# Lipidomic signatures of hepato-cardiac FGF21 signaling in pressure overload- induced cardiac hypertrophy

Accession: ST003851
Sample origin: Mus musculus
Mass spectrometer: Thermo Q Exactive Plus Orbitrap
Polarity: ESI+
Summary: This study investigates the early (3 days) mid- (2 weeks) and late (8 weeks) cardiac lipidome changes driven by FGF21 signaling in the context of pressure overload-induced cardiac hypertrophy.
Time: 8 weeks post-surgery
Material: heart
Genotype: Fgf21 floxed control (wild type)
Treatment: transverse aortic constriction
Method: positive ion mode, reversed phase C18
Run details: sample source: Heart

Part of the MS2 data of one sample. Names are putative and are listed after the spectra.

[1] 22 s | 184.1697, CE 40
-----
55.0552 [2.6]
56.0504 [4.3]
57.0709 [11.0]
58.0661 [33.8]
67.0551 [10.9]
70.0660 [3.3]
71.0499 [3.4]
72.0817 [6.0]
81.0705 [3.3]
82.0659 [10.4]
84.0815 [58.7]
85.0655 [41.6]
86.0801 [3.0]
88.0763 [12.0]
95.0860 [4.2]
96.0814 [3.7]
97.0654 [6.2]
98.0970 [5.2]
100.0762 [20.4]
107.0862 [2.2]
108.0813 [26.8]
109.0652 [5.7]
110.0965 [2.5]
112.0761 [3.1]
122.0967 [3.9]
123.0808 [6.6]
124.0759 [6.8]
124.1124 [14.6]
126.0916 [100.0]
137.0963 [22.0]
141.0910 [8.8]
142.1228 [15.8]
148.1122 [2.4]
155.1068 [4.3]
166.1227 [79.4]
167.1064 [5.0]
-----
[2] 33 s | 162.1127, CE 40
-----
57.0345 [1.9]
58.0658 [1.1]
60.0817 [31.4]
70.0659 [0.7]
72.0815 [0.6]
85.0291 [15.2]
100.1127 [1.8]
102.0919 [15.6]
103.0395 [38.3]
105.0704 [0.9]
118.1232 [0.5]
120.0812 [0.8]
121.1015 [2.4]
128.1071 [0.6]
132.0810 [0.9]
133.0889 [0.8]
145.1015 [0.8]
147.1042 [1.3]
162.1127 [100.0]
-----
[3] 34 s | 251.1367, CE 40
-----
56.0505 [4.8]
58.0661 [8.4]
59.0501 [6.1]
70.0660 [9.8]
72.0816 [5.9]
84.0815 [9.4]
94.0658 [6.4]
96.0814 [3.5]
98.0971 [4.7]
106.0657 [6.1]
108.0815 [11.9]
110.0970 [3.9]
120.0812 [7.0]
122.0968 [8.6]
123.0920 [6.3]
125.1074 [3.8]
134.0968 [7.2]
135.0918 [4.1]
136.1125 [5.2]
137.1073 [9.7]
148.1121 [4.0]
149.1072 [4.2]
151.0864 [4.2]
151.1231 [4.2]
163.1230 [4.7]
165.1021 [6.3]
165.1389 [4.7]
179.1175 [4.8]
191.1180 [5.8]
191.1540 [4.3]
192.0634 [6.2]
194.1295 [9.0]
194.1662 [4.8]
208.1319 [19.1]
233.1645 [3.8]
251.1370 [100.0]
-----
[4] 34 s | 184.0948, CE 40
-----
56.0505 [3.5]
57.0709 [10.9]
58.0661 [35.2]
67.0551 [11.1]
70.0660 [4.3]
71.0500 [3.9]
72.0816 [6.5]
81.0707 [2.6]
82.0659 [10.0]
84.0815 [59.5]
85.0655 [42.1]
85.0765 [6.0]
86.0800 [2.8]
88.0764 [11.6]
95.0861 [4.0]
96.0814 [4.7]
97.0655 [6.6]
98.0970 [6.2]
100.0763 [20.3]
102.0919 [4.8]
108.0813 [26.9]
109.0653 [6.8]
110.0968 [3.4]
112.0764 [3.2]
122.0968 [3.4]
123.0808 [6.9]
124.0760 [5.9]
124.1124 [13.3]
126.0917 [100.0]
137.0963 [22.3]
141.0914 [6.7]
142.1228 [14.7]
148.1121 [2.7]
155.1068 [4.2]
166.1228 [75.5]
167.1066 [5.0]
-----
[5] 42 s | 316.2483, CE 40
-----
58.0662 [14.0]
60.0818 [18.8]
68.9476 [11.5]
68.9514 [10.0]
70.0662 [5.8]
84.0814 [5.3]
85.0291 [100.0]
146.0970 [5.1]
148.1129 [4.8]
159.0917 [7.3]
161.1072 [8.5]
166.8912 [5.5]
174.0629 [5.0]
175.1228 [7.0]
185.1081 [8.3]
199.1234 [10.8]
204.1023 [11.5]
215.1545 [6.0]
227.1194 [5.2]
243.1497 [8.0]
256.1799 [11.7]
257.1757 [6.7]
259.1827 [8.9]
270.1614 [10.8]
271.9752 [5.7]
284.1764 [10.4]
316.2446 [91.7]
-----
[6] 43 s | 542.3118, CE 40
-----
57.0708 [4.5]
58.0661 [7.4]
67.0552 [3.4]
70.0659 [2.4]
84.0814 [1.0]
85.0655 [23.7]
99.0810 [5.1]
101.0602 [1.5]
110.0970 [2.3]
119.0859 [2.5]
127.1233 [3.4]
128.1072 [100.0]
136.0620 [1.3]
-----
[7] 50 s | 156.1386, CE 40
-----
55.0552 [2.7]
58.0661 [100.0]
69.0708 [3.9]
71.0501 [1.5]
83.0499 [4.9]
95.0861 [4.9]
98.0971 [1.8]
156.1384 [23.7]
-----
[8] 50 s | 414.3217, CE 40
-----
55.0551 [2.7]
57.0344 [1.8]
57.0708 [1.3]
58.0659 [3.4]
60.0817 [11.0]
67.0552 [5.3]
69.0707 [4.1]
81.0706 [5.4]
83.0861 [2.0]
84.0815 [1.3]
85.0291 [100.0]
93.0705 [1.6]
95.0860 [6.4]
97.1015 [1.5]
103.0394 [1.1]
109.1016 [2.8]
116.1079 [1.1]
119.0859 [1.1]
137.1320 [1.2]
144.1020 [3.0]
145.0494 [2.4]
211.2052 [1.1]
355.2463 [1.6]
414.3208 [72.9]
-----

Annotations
1 (184.1697): Composition C11H22NO+; not identified further. This ion alone may not settle the call.
2 (162.1127): Composition C7H16NO3+; not identified further.
3 (251.1367): Composition C11H20N2NaO3+; not identified further. This ion alone may not settle the call.
4 (184.0948): Composition C7H15NNaO3+; not identified further. This ion alone may not settle the call.
5 (316.2483): [M+H]+ of CAR 10:0, C17H33NO4 (rule-based lipid annotation). Branching and the place of the chain on the backbone are not determined.
6 (542.3118): Level 4: C31H44NO7+.
7 (156.1386): Composition C9H18NO+; not identified further.
8 (414.3217): [M+H]+ of CAR 16:1;O, C23H43NO5 (rule-based lipid annotation). The places of the oxygens and of any double bond are not determined.
